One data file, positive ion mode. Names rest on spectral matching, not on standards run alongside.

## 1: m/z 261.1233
86.0606 37 C4H8NO+
107.0496 4
114.0552 11 C5H8NO2+
120.0809 95 C8H10N+
136.0757 12
170.0684 9
170.0961 4 C12H12N+
187.1231 5 C12H15N2+
215.1178 8 C13H15N2O+
233.1282 9
261.1232 100 C14H17N2O3+ (precursor)
Assignment: [M+H]+ of C14H16N2O3. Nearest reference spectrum cyclo(-L-Phe-D-6-Hyp), O=C1C(Cc2ccccc2)NC(=O)C2(O)CCCN12; the fit is partial, so an isomer is as likely. Alternative with the same formula: cyclo(Phe-4-Hyp) (O=C1NC(Cc2ccccc2)C(=O)N2CC(O)CC12). Class: Organic acids and derivatives / Carboxylic acids and derivatives. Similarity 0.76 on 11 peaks. RT 0.6 min.

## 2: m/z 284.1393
130.0652 100 C9H8N+ indolylmethyl (quinolinium)
132.0807 7 C9H10N+
170.0599 11 C11H8NO+
249.1019 7
267.1128 8
284.1392 28 C16H18N3O2+ (precursor)
Assignment: Level 2: cyclo(L-Trp-L-Pro) | C16H17N3O2 | [M+H]+ | O=C1NC(Cc2c[nH]c3ccccc23)C(=O)N2CCCC12 Stereochemistry is not determined. RT 0.7 min.

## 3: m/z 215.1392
83.0497 6 C5H7O+
107.0495 7 C7H7O+
109.0764 10 C6H9N2+
110.0603 25 C6H8NO+
111.0443 23 C6H7O2+
152.0706 100 C8H10NO2+
169.1334 4 C9H17N2O+
Assignment: The ion is C10H19N2O3+. RT 1.5 min.

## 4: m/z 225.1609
113.9639 6
121.0649 100 C8H9O+
138.0913 27 C8H12NO+
141.9585 4
166.0942 6
180.1018 75 C10H14NO2+
197.1536 4
Assignment: Precursor ion composition C12H21N2O2+; no structure assigned. RT 0.6 min.

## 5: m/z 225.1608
121.0650 100 C8H9O+
138.0913 27 C8H12NO+
180.1018 72 C10H14NO2+
Assignment: The ion is C12H21N2O2+. RT 0.4 min.

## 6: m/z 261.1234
86.0605 35
114.0551 11 C5H8NO2+
120.0809 100 C8H10N+
136.0758 7
170.0689 8
170.0965 4
187.1228 5 C12H15N2+
194.9407 9
215.1177 7 C13H15N2O+
233.1284 10 C13H17N2O2+
237.9076 12
261.1231 96 C14H17N2O3+ (precursor)
Assignment: [M+H]+ of C14H16N2O3. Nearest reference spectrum cyclo(Phe-4-Hyp), O=C1NC(Cc2ccccc2)C(=O)N2CC(O)CC12; the fit is partial, so an isomer is as likely. Alternative with the same formula: cyclo(-L-Phe-D-6-Hyp) (O=C1C(Cc2ccccc2)NC(=O)C2(O)CCCN12). (Organic acids and derivatives / Carboxylic acids and derivatives). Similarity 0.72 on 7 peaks. RT 0.7 min.

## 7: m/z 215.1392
83.0496 10 C5H7O+
100.0759 4 C5H10NO+
107.0496 20 C7H7O+
109.0765 20 C6H9N2+
110.0603 30 C6H8NO+
111.0444 26 C6H7O2+
125.9641 4
128.9506 9
129.9530 5
150.9623 4
151.0863 4 C8H11N2O+
152.0706 100 C8H10NO2+
173.9787 9
Assignment: The ion is C10H19N2O3+. RT 1.4 min.

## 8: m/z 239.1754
121.0650 100 C8H9O+
138.0913 53 C8H12NO+
194.1175 88 C11H16NO2+
Assignment: Likely formula C13H19NO2 ([M+NH4]+, ion C13H23N2O2+). Class: Phenols. RT 0.5 min.
Ranked candidates for C13H19NO2 [M+NH4]+: 0.13 CCC(C)C(=O)NCCc1ccc(O)cc1 | 0.08 C5:0 Tyramine, CCCCC(=O)NCCc1ccc(O)cc1 | 0.06 N-[2-(4-hydroxyphenyl)ethyl]-3-methylbutanamide, CC(C)CC(=O)NCCc1ccc(O)cc1 | 0.73 none of these

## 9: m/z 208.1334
84.9602 12
121.0649 100 C8H9O+
135.0804 7 C9H11O+
138.0913 28 C8H12NO+
208.1325 10 C12H18NO2+ (precursor)
Assignment: The ion is C12H18NO2+. Class: Phenols. RT 0.5 min.

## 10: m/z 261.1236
86.0606 38 C4H8NO+
107.0494 8 C7H7O+
114.0553 7 C5H8NO2+
120.0809 87 C8H10N+
136.0757 24 C8H10NO+
155.0817 5 C7H11N2O2+
170.0681 7
170.0965 4 C12H12N+
187.1227 5 C12H15N2+
215.1181 7 C13H15N2O+
233.1286 10 C13H17N2O2+
237.9085 9
261.1233 100 C14H17N2O3+ (precursor)
Assignment: Likely formula C14H16N2O3 ([M+H]+, ion C14H17N2O3+). RT 0.4 min.
Ranked candidates for C14H16N2O3 [M+H]+: 0.19 cyclo(-L-Phe-D-6-Hyp), O=C1C(Cc2ccccc2)N=C(O)C2(O)CCCN12 | 0.19 cyclo(Phe-4-Hyp), O=C1C(Cc2ccccc2)N=C(O)C2CC(O)CN12 | 0.03 3S-hydroxylcyclo(S-Pro-S-Phe), O=C1NC(Cc2ccccc2)C(=O)N2C(O)CCC12 | 0.59 none of these

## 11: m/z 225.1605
121.0649 100 C8H9O+
138.0913 26 C8H12NO+
180.1018 71 C10H14NO2+
Assignment: The ion is C12H21N2O2+. Class: Phenols. RT 0.5 min.

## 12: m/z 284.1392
130.0651 100 C9H8N+
132.0807 7 C9H10N+
133.0859 4
170.0599 9 C11H8NO+
249.1020 14
267.1125 16
267.1797 4
284.1390 34 C16H18N3O2+ (precursor)
Assignment: Formula C16H17N3O2, ion [M+H]+. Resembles cyclo(L-Trp-L-Pro) (C1(=O)C(Cc2c[nH]c3ccccc23)NC(=O)C2CCCN12) but not peak for peak; possibly an isomer. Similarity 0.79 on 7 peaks. RT 0.5 min.

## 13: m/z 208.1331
84.9602 39
102.9706 5
121.0650 100 C8H9O+
125.9864 8
135.0805 20 C9H11O+
138.0913 28 C8H12NO+
143.9968 13
208.1329 12 C12H18NO2+ (precursor)
Assignment: The ion is C12H18NO2+. Class: Phenols. RT 0.7 min.

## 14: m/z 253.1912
98.9846 7
121.0649 88 C8H9O+
135.0805 8 C9H11O+
138.0913 59 C8H12NO+
208.1331 100 C12H18NO2+
Assignment: The ion is C14H25N2O2+. Class: Phenols. RT 0.5 min.

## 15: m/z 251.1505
81.0452 10 C4H5N2+
86.0970 2 C5H12N+
98.9846 2
102.0916 4 C5H12NO+
110.0715 8 C5H8N3+
112.0759 2
122.0714 19 C6H8N3+
123.0791 9 C6H9N3+•
124.0870 12 C6H10N3+
144.0478 2
146.1174 11 C7H16NO2+
166.0609 3 C7H8N3O2+
168.9543 2
178.1337 4 C10H16N3+
186.9649 2
187.0027 2
204.9753 2
206.1286 4 C11H16N3O+
223.1552 39 C11H19N4O+
227.9911 10
251.1501 100 C12H19N4O2+ (precursor)
Assignment: Ion formula probably C12H19N4O2+. RT 0.9 min.
Ranked candidates for C12H18N4O2 [M+H]+: 0.20 CC(=CCCO)N(C=O)Cc1cnc(C)nc1N | 0.12 Cyclo(histidyl-leucyl), CC(C)CC1NC(=O)C(Cc2cnc[nH]2)NC1=O | 0.68 none of these

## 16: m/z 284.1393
130.0652 100 C9H8N+
132.0807 7 C9H10N+
170.0600 9 C11H8NO+
249.1020 11
267.1126 14
284.1391 30 C16H18N3O2+ (precursor)
Assignment: C16H17N3O2, [M+H]+: cyclo(L-Trp-L-Pro) or an isomer (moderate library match). O=C1NC(Cc2c[nH]c3ccccc23)C(=O)N2CCCC12. RT 0.6 min.

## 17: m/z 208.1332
84.9602 15
121.0649 100 C8H9O+
135.0804 9 C9H11O+
138.0913 28 C8H12NO+
143.9967 5
208.1327 10 C12H18NO2+ (precursor)
Assignment: The ion is C12H18NO2+. Class: Phenols. RT 0.6 min.

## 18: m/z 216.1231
87.0445 100 C4H7O2+
107.0494 46 C7H7O+
110.0603 49 C6H8NO+
151.9378 4
158.0600 14
216.1230 11 C10H18NO4+ (precursor)
Assignment: The ion is C10H18NO4+. RT 1.2 min.

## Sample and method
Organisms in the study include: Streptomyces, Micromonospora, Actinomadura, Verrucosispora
Mass spectrometer: Q Exactive
Study design: Marine actinomycete strains isolated from sediments were cultured under identical conditions and their ethyl acetate crude extracts profiled by untargeted LC-MS/MS. The study compares metabolite profiles across strains and genera to assess the influence of taxonomy.
Sample: medium: medium A1; strain: PTE-002; material: bacterial culture crude extract; time: 7 days; method: Q Exactive, C18, positive mode; extract: ethyl acetate
Study: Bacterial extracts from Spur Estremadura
